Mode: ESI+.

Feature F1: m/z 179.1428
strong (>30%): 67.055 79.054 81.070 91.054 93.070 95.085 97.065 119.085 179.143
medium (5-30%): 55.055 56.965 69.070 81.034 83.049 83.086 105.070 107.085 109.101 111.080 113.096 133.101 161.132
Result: Composition C12H19O+; not identified further. Confidence 0.99. Retention time: 7.5 min.
Peak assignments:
- 55.055 C4H7+
- 67.055 C5H7+
- 69.070 C5H9+
- 79.054 C6H7+
- 81.034 C5H5O+ loss of C7H14
- 81.070 C6H9+ loss of C6H10O
- 83.049 C5H7O+ loss of C7H12
- 83.086 C6H11+ loss of C6H8O
- 91.054 C7H7+ loss of C5H12O
- 93.070 C7H9+ loss of C5H10O
- 95.085 C7H11+ loss of C5H8O
- 97.065 C6H9O+ loss of C6H10
- 105.070 C8H9+ loss of C4H10O
- 107.085 C8H11+ loss of C4H8O
- 109.101 C8H13+ loss of C4H6O
- 111.080 C7H11O+ loss of C5H8
- 113.096 C7H13O+ loss of C5H6
- 119.085 C9H11+ loss of C3H8O
- 133.101 C10H13+ loss of C2H6O
- 161.132 C12H17+ loss of H2O
- 179.143 C12H19O+ precursor

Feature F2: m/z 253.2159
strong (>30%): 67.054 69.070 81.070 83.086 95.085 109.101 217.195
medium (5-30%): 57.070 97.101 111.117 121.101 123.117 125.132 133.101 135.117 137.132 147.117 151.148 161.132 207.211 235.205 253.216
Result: Composition C16H29O2+; not identified further. Confidence 1.00. Retention time: 7.6 min.
Peak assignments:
- 57.070 C4H9+
- 67.054 C5H7+
- 69.070 C5H9+
- 81.070 C6H9+
- 83.086 C6H11+
- 95.085 C7H11+
- 97.101 C7H13+
- 109.101 C8H13+
- 111.117 C8H15+
- 121.101 C9H13+
- 123.117 C9H15+
- 125.132 C9H17+
- 133.101 C10H13+
- 135.117 C10H15+
- 137.132 C10H17+
- 151.148 C11H19+
- 207.211 C15H27+ loss of CH2O2
- 217.195 C16H25+ loss of 2 H2O
- 235.205 C16H27O+ loss of H2O
- 253.216 C16H29O2+ precursor

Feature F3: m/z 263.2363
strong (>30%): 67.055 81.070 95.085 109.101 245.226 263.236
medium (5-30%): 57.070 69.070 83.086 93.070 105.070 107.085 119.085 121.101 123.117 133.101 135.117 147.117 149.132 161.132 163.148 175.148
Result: Composition C18H31O+; not identified further. Confidence 1.00. Retention time: 6.5 min.
Peak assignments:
- 57.070 C4H9+
- 67.055 C5H7+
- 69.070 C5H9+
- 81.070 C6H9+
- 83.086 C6H11+
- 93.070 C7H9+
- 95.085 C7H11+
- 105.070 C8H9+
- 107.085 C8H11+
- 109.101 C8H13+
- 119.085 C9H11+
- 121.101 C9H13+
- 123.117 C9H15+
- 133.101 C10H13+
- 135.117 C10H15+
- 147.117 C11H15+
- 149.132 C11H17+
- 161.132 C12H17+
- 163.148 C12H19+
- 175.148 C13H19+ loss of C5H12O
- 245.226 C18H29+ loss of H2O
- 263.236 C18H31O+ precursor

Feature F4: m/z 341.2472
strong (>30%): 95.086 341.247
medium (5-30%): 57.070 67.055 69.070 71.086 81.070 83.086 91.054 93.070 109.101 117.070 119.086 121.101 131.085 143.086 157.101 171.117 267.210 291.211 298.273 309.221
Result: Composition C23H33O2+; not identified further. Confidence 0.99. Retention time: 7.3 min.
Peak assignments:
- 57.070 C4H9+
- 67.055 C5H7+
- 69.070 C5H9+
- 71.086 C5H11+
- 81.070 C6H9+
- 83.086 C6H11+
- 91.054 C7H7+
- 93.070 C7H9+
- 95.086 C7H11+
- 109.101 C8H13+
- 117.070 C9H9+
- 119.086 C9H11+
- 121.101 C9H13+
- 131.085 C10H11+
- 143.086 C11H11+
- 157.101 C12H13+
- 171.117 C13H15+
- 291.211 C22H27+ loss of CH6O2
- 309.221 C22H29O+ loss of CH4O
- 341.247 C23H33O2+ precursor

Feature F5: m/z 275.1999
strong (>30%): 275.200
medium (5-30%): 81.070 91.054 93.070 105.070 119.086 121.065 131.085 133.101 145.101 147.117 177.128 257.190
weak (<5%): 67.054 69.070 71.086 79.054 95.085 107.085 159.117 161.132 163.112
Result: Composition C18H27O2+; not identified further. Confidence 1.00. Retention time: 7.0 min.
Peak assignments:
- 67.054 C5H7+
- 69.070 C5H9+
- 71.086 C5H11+
- 79.054 C6H7+
- 81.070 C6H9+
- 91.054 C7H7+
- 93.070 C7H9+
- 95.085 C7H11+
- 105.070 C8H9+
- 107.085 C8H11+
- 119.086 C9H11+
- 121.065 C8H9O+
- 131.085 C10H11+
- 133.101 C10H13+
- 145.101 C11H13+
- 147.117 C11H15+
- 159.117 C12H15+
- 161.132 C12H17+
- 163.112 C11H15O+
- 177.128 C12H17O+ loss of C6H10O
- 257.190 C18H25O+ loss of H2O
- 275.200 C18H27O2+ precursor

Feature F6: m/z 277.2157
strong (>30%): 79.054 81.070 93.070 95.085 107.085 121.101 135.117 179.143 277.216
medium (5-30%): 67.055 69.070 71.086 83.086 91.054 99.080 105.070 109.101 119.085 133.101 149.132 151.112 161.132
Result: Composition C18H29O2+; not identified further. May be an in-source fragment. Confidence 1.00. Retention time: 7.5 min.
Peak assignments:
- 67.055 C5H7+
- 69.070 C5H9+
- 71.086 C5H11+
- 79.054 C6H7+
- 81.070 C6H9+
- 83.086 C6H11+
- 91.054 C7H7+
- 93.070 C7H9+
- 95.085 C7H11+
- 99.080 C6H11O+
- 105.070 C8H9+
- 107.085 C8H11+
- 109.101 C8H13+
- 119.085 C9H11+
- 121.101 C9H13+
- 133.101 C10H13+
- 135.117 C10H15+
- 149.132 C11H17+
- 151.112 C10H15O+
- 161.132 C12H17+
- 179.143 C12H19O+ loss of C6H10O
- 277.216 C18H29O2+ precursor

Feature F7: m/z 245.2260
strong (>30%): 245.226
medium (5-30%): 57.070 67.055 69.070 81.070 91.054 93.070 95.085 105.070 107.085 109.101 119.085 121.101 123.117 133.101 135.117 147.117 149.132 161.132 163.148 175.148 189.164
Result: Composition C18H29+; not identified further. Confidence 1.00. Retention time: 6.5 min.
Peak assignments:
- 57.070 C4H9+
- 67.055 C5H7+
- 69.070 C5H9+
- 81.070 C6H9+
- 91.054 C7H7+
- 93.070 C7H9+
- 95.085 C7H11+
- 105.070 C8H9+
- 107.085 C8H11+
- 109.101 C8H13+
- 119.085 C9H11+
- 121.101 C9H13+
- 123.117 C9H15+
- 133.101 C10H13+
- 135.117 C10H15+
- 147.117 C11H15+ loss of C7H14
- 149.132 C11H17+ loss of C7H12
- 161.132 C12H17+ loss of C6H12
- 163.148 C12H19+ loss of C6H10
- 175.148 C13H19+ loss of C5H10
- 189.164 C14H21+ loss of C4H8
- 245.226 C18H29+ precursor

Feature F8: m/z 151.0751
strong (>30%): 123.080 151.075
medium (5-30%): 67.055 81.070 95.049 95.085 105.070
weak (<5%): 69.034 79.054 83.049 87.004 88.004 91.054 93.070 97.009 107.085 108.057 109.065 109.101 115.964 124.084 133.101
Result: Composition C9H11O2+; not identified further. Confidence 1.00. Retention time: 6.9 min.
Peak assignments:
- 67.055 C5H7+ loss of C4H4O2
- 69.034 C4H5O+ loss of C5H6O
- 79.054 C6H7+ loss of C3H4O2
- 81.070 C6H9+ loss of C3H2O2
- 91.054 C7H7+ loss of C2H4O2
- 93.070 C7H9+ loss of C2H2O2
- 95.049 C6H7O+ loss of C3H4O
- 95.085 C7H11+ loss of C2O2
- 105.070 C8H9+ loss of CH2O2
- 123.080 C8H11O+ loss of CO
- 151.075 C9H11O2+ precursor

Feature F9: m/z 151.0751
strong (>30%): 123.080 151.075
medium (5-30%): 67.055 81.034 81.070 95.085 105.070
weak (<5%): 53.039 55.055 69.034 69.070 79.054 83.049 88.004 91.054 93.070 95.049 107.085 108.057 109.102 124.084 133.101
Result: Composition C9H11O2+; not identified further. Confidence 1.00. Retention time: 7.5 min.
Peak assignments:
- 53.039 C4H5+ loss of C5H6O2
- 55.055 C4H7+ loss of C5H4O2
- 67.055 C5H7+ loss of C4H4O2
- 69.034 C4H5O+ loss of C5H6O
- 69.070 C5H9+ loss of C4H2O2
- 79.054 C6H7+ loss of C3H4O2
- 81.034 C5H5O+ loss of C4H6O
- 81.070 C6H9+ loss of C3H2O2
- 83.049 C5H7O+ loss of C4H4O
- 91.054 C7H7+ loss of C2H4O2
- 93.070 C7H9+ loss of C2H2O2
- 95.049 C6H7O+ loss of C3H4O
- 95.085 C7H11+ loss of C2O2
- 105.070 C8H9+ loss of CH2O2
- 123.080 C8H11O+ loss of CO
- 151.075 C9H11O2+ precursor

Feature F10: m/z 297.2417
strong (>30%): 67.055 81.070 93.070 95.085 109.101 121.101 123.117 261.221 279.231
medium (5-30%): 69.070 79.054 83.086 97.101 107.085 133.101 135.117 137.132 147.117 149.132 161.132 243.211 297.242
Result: Composition C18H33O3+; not identified further. Confidence 1.00. Retention time: 6.2 min.
Peak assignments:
- 67.055 C5H7+
- 69.070 C5H9+
- 79.054 C6H7+
- 81.070 C6H9+
- 83.086 C6H11+
- 93.070 C7H9+
- 95.085 C7H11+
- 97.101 C7H13+
- 107.085 C8H11+
- 109.101 C8H13+
- 121.101 C9H13+
- 123.117 C9H15+
- 133.101 C10H13+
- 135.117 C10H15+
- 137.132 C10H17+
- 147.117 C11H15+
- 149.132 C11H17+
- 161.132 C12H17+
- 243.211 C18H27+ loss of 3 H2O
- 261.221 C18H29O+ loss of 2 H2O
- 279.231 C18H31O2+ loss of H2O
- 297.242 C18H33O3+ precursor

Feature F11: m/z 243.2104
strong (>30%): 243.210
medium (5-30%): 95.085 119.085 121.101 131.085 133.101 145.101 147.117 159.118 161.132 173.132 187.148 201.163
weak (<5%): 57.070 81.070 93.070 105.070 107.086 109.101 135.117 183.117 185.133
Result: Composition C18H27+; not identified further. Confidence 0.97. Retention time: 7.1 min.
Ranked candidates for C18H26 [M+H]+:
- 0.29 octadeca-1,3,6,9,12,15-hexaene, C=CC=CCC=CCC=CCC=CCC=CCC
- 0.71 none of these
Peak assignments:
- 57.070 C4H9+
- 81.070 C6H9+
- 93.070 C7H9+
- 95.085 C7H11+
- 105.070 C8H9+
- 107.086 C8H11+
- 109.101 C8H13+
- 119.085 C9H11+
- 121.101 C9H13+
- 131.085 C10H11+
- 133.101 C10H13+
- 135.117 C10H15+
- 145.101 C11H13+ loss of C7H14
- 147.117 C11H15+ loss of C7H12
- 159.118 C12H15+ loss of C6H12
- 161.132 C12H17+ loss of C6H10
- 173.132 C13H17+ loss of C5H10
- 185.133 C14H17+ loss of C4H10
- 187.148 C14H19+ loss of C4H8
- 201.163 C15H21+ loss of C3H6
- 243.210 C18H27+ precursor

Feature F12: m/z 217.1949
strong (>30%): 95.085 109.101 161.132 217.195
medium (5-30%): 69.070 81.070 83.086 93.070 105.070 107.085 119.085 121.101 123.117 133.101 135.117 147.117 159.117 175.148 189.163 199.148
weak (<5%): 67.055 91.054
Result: Composition C16H25+; not identified further. Confidence 1.00. Retention time: 7.1 min.
Peak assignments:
- 67.055 C5H7+
- 69.070 C5H9+
- 81.070 C6H9+
- 83.086 C6H11+
- 91.054 C7H7+
- 93.070 C7H9+
- 95.085 C7H11+
- 105.070 C8H9+
- 107.085 C8H11+
- 109.101 C8H13+
- 119.085 C9H11+ loss of C7H14
- 121.101 C9H13+ loss of C7H12
- 123.117 C9H15+ loss of C7H10
- 133.101 C10H13+ loss of C6H12
- 135.117 C10H15+ loss of C6H10
- 147.117 C11H15+ loss of C5H10
- 159.117 C12H15+ loss of C4H10
- 161.132 C12H17+ loss of C4H8
- 175.148 C13H19+ loss of C3H6
- 189.163 C14H21+ loss of C2H4
- 217.195 C16H25+ precursor

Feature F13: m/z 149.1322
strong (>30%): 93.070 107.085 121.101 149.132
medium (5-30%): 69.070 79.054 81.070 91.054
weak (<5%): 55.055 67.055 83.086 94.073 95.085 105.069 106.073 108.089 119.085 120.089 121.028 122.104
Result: Composition C11H17+; not identified further. Confidence 1.00. Retention time: 7.1 min.
Peak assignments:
- 55.055 C4H7+ loss of C7H10
- 67.055 C5H7+ loss of C6H10
- 69.070 C5H9+ loss of C6H8
- 79.054 C6H7+ loss of C5H10
- 81.070 C6H9+ loss of C5H8
- 91.054 C7H7+ loss of C4H10
- 93.070 C7H9+ loss of C4H8
- 95.085 C7H11+ loss of C4H6
- 105.069 C8H9+ loss of C3H8
- 107.085 C8H11+ loss of C3H6
- 121.101 C9H13+ loss of C2H4
- 149.132 C11H17+ precursor

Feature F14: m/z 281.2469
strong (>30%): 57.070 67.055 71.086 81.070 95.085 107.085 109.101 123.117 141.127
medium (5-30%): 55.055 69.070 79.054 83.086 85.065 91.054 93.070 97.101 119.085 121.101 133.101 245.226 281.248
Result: Composition C18H33O2+; not identified further. Likely class: Fatty Acyls. Confidence 1.00. Retention time: 7.2 min.
Peak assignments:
- 55.055 C4H7+
- 57.070 C4H9+
- 67.055 C5H7+
- 69.070 C5H9+
- 71.086 C5H11+
- 79.054 C6H7+
- 81.070 C6H9+
- 83.086 C6H11+
- 85.065 C5H9O+
- 91.054 C7H7+
- 93.070 C7H9+
- 95.085 C7H11+
- 97.101 C7H13+
- 107.085 C8H11+
- 109.101 C8H13+
- 119.085 C9H11+
- 121.101 C9H13+
- 123.117 C9H15+
- 133.101 C10H13+
- 141.127 C9H17O+
- 245.226 C18H29+ loss of 2 H2O
- 281.248 C18H33O2+ precursor

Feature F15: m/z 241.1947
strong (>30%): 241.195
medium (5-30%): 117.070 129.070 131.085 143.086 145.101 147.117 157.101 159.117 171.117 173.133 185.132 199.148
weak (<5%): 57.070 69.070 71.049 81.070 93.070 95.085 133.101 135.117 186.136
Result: Composition C18H25+; not identified further. Confidence 1.00. Retention time: 7.5 min.
Peak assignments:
- 57.070 C4H9+
- 69.070 C5H9+
- 81.070 C6H9+
- 93.070 C7H9+
- 95.085 C7H11+
- 117.070 C9H9+
- 129.070 C10H9+
- 131.085 C10H11+
- 133.101 C10H13+
- 135.117 C10H15+
- 143.086 C11H11+ loss of C7H14
- 145.101 C11H13+ loss of C7H12
- 147.117 C11H15+ loss of C7H10
- 157.101 C12H13+ loss of C6H12
- 159.117 C12H15+ loss of C6H10
- 171.117 C13H15+ loss of C5H10
- 173.133 C13H17+ loss of C5H8
- 185.132 C14H17+ loss of C4H8
- 199.148 C15H19+ loss of C3H6
- 241.195 C18H25+ precursor

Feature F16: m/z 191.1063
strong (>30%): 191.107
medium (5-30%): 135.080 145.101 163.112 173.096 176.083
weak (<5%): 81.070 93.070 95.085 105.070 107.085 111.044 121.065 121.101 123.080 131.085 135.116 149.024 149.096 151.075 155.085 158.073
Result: Composition C12H15O2+; not identified further. Confidence 1.00. Retention time: 6.9 min.
Peak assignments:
- 81.070 C6H9+
- 93.070 C7H9+ loss of C5H6O2
- 95.085 C7H11+ loss of C5H4O2
- 105.070 C8H9+ loss of C4H6O2
- 107.085 C8H11+ loss of C4H4O2
- 111.044 C6H7O2+ loss of C6H8
- 121.065 C8H9O+ loss of C4H6O
- 121.101 C9H13+ loss of C3H2O2
- 123.080 C8H11O+ loss of C4H4O
- 131.085 C10H11+ loss of C2H4O2
- 135.080 C9H11O+ loss of C3H4O
- 135.116 C10H15+ loss of C2O2
- 145.101 C11H13+ loss of CH2O2
- 149.096 C10H13O+ loss of C2H2O
- 151.075 C9H11O2+ loss of C3H4
- 155.085 C12H11+ loss of 2 H2O
- 158.073 C11H10O+•
- 163.112 C11H15O+ loss of CO
- 173.096 C12H13O+ loss of H2O
- 176.083 C11H12O2+•
- 191.107 C12H15O2+ precursor

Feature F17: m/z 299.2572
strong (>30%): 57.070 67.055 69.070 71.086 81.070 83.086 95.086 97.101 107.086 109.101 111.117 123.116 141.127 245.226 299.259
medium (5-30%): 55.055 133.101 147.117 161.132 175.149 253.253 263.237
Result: Ion C18H35O3+, likely [M+H]+ of C18H34O3; structure open. Likely class: Fatty Acyls. Confidence 0.83. Retention time: 7.2 min.
Ranked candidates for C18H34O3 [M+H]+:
- 0.46 9-Oxooctadecanoic acid, CCCCCCCCCC(=O)CCCCCCCC(=O)O
- 0.05 10-Oxooctadecanoic acid, CCCCCCCCC(=O)CCCCCCCCC(=O)O
- 0.04 FA 18:1+1O, CCCCCCCCC1OC1CCCCCCCC(=O)O
- 0.45 none of these
Peak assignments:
- 55.055 C4H7+
- 57.070 C4H9+
- 67.055 C5H7+
- 69.070 C5H9+
- 71.086 C5H11+
- 81.070 C6H9+
- 83.086 C6H11+
- 95.086 C7H11+
- 97.101 C7H13+
- 107.086 C8H11+
- 109.101 C8H13+
- 111.117 C8H15+
- 123.116 C9H15+
- 133.101 C10H13+
- 141.127 C9H17O+
- 147.117 C11H15+
- 161.132 C12H17+
- 245.226 C18H29+ loss of 3 H2O
- 253.253 C17H33O+ loss of CH2O2
- 263.237 C18H31O+ loss of 2 H2O
- 299.259 C18H35O3+ precursor

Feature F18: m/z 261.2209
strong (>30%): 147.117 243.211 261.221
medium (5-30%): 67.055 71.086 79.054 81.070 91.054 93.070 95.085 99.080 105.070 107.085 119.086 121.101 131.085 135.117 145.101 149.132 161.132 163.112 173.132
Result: Composition C18H29O+; not identified further. Confidence 1.00. Retention time: 6.7 min.
Peak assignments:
- 67.055 C5H7+
- 71.086 C5H11+
- 79.054 C6H7+
- 81.070 C6H9+
- 91.054 C7H7+
- 93.070 C7H9+
- 95.085 C7H11+
- 99.080 C6H11O+
- 105.070 C8H9+
- 107.085 C8H11+
- 119.086 C9H11+
- 121.101 C9H13+
- 131.085 C10H11+
- 135.117 C10H15+
- 145.101 C11H13+
- 147.117 C11H15+
- 149.132 C11H17+
- 161.132 C12H17+
- 163.112 C11H15O+ loss of C7H14
- 173.132 C13H17+ loss of C5H12O
- 243.211 C18H27+ loss of H2O
- 261.221 C18H29O+ precursor

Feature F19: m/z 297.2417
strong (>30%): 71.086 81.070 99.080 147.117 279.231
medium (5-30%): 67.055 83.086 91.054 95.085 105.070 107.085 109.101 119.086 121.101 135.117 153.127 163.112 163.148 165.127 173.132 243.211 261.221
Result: Composition C18H33O3+; not identified further. Confidence 1.00. Retention time: 6.8 min.
Peak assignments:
- 67.055 C5H7+
- 71.086 C5H11+
- 81.070 C6H9+
- 83.086 C6H11+
- 91.054 C7H7+
- 95.085 C7H11+
- 99.080 C6H11O+
- 105.070 C8H9+
- 107.085 C8H11+
- 109.101 C8H13+
- 119.086 C9H11+
- 121.101 C9H13+
- 135.117 C10H15+
- 147.117 C11H15+
- 153.127 C10H17O+
- 163.112 C11H15O+
- 163.148 C12H19+
- 165.127 C11H17O+
- 243.211 C18H27+ loss of 3 H2O
- 261.221 C18H29O+ loss of 2 H2O
- 279.231 C18H31O2+ loss of H2O

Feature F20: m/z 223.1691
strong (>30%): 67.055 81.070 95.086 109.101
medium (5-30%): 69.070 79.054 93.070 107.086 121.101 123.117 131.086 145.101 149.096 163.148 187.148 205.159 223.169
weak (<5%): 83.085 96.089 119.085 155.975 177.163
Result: Composition C14H23O2+; not identified further. Confidence 1.00. Retention time: 6.3 min.
Peak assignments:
- 67.055 C5H7+
- 69.070 C5H9+
- 79.054 C6H7+
- 81.070 C6H9+
- 93.070 C7H9+
- 95.086 C7H11+
- 107.086 C8H11+
- 109.101 C8H13+
- 119.085 C9H11+
- 121.101 C9H13+
- 123.117 C9H15+
- 145.101 C11H13+ loss of C3H10O2
- 149.096 C10H13O+ loss of C4H10O
- 163.148 C12H19+ loss of C2H4O2
- 187.148 C14H19+ loss of 2 H2O
- 205.159 C14H21O+ loss of H2O
- 223.169 C14H23O2+ precursor

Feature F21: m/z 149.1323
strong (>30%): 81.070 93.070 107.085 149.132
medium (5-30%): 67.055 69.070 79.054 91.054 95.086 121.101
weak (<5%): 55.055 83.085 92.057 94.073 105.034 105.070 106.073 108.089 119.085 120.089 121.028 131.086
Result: Composition C11H17+; not identified further. Confidence 1.00. Retention time: 6.5 min.
Peak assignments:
- 55.055 C4H7+ loss of C7H10
- 67.055 C5H7+ loss of C6H10
- 69.070 C5H9+ loss of C6H8
- 79.054 C6H7+ loss of C5H10
- 81.070 C6H9+ loss of C5H8
- 83.085 C6H11+ loss of C5H6
- 91.054 C7H7+ loss of C4H10
- 93.070 C7H9+ loss of C4H8
- 95.086 C7H11+ loss of C4H6
- 105.070 C8H9+ loss of C3H8
- 107.085 C8H11+ loss of C3H6
- 121.101 C9H13+ loss of C2H4
- 149.132 C11H17+ precursor

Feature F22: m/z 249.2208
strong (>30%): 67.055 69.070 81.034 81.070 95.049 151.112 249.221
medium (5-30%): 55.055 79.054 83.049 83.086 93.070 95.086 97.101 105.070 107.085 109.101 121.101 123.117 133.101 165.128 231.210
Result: Composition C17H29O+; not identified further. Confidence 1.00. Retention time: 7.5 min.
Peak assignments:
- 55.055 C4H7+
- 67.055 C5H7+
- 69.070 C5H9+
- 79.054 C6H7+
- 81.034 C5H5O+
- 81.070 C6H9+
- 83.049 C5H7O+
- 83.086 C6H11+
- 93.070 C7H9+
- 95.049 C6H7O+
- 95.086 C7H11+
- 97.101 C7H13+
- 105.070 C8H9+
- 107.085 C8H11+
- 109.101 C8H13+
- 121.101 C9H13+
- 123.117 C9H15+
- 133.101 C10H13+
- 151.112 C10H15O+ loss of C7H14
- 165.128 C11H17O+ loss of C6H12
- 231.210 C17H27+ loss of H2O
- 249.221 C17H29O+ precursor

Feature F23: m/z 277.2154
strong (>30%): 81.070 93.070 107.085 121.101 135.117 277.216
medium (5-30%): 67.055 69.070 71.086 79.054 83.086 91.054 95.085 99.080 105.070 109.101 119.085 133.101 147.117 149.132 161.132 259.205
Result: Composition C18H29O2+; not identified further. Confidence 1.00. Retention time: 6.4 min.
Peak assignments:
- 67.055 C5H7+
- 69.070 C5H9+
- 71.086 C5H11+
- 79.054 C6H7+
- 81.070 C6H9+
- 83.086 C6H11+
- 91.054 C7H7+
- 93.070 C7H9+
- 95.085 C7H11+
- 99.080 C6H11O+
- 105.070 C8H9+
- 107.085 C8H11+
- 109.101 C8H13+
- 119.085 C9H11+
- 121.101 C9H13+
- 133.101 C10H13+
- 135.117 C10H15+
- 147.117 C11H15+
- 149.132 C11H17+
- 161.132 C12H17+
- 259.205 C18H27O+ loss of H2O
- 277.216 C18H29O2+ precursor

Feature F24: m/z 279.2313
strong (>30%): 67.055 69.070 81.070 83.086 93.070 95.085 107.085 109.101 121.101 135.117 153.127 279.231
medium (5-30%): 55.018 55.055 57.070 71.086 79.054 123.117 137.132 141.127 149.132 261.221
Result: Composition C18H31O2+; not identified further. Confidence 1.00. Retention time: 6.9 min.
Peak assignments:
- 55.018 C3H3O+
- 55.055 C4H7+
- 57.070 C4H9+
- 67.055 C5H7+
- 69.070 C5H9+
- 71.086 C5H11+
- 79.054 C6H7+
- 81.070 C6H9+
- 83.086 C6H11+
- 93.070 C7H9+
- 95.085 C7H11+
- 107.085 C8H11+
- 109.101 C8H13+
- 121.101 C9H13+
- 123.117 C9H15+
- 135.117 C10H15+
- 137.132 C10H17+
- 141.127 C9H17O+
- 149.132 C11H17+
- 153.127 C10H17O+
- 261.221 C18H29O+ loss of H2O
- 279.231 C18H31O2+ precursor

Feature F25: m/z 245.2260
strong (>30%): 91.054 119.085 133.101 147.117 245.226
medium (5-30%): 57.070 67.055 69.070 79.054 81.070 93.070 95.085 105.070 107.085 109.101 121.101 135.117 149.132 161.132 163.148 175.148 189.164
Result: Composition C18H29+; not identified further. Confidence 1.00. Retention time: 7.2 min.
Peak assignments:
- 57.070 C4H9+
- 67.055 C5H7+
- 69.070 C5H9+
- 79.054 C6H7+
- 81.070 C6H9+
- 91.054 C7H7+
- 93.070 C7H9+
- 95.085 C7H11+
- 105.070 C8H9+
- 107.085 C8H11+
- 109.101 C8H13+
- 119.085 C9H11+
- 121.101 C9H13+
- 133.101 C10H13+
- 135.117 C10H15+
- 147.117 C11H15+ loss of C7H14
- 149.132 C11H17+ loss of C7H12
- 161.132 C12H17+ loss of C6H12
- 163.148 C12H19+ loss of C6H10
- 175.148 C13H19+ loss of C5H10
- 189.164 C14H21+ loss of C4H8
- 245.226 C18H29+ precursor

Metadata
Organism: Homo sapiens
MS platform: Q Exactive
Study design: A practice dataset for characterizing human fecal extracts. Feces were resuspended in different solvents (acetonitrile or methanol) at two concentrations (5 and 50), with solvent controls, blank injections, washes and a standard mix.
Preparation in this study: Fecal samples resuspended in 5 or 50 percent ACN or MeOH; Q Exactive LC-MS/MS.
Extract: 50% acetonitrile
Material: feces
Dataset: Fecal characterization test dataset
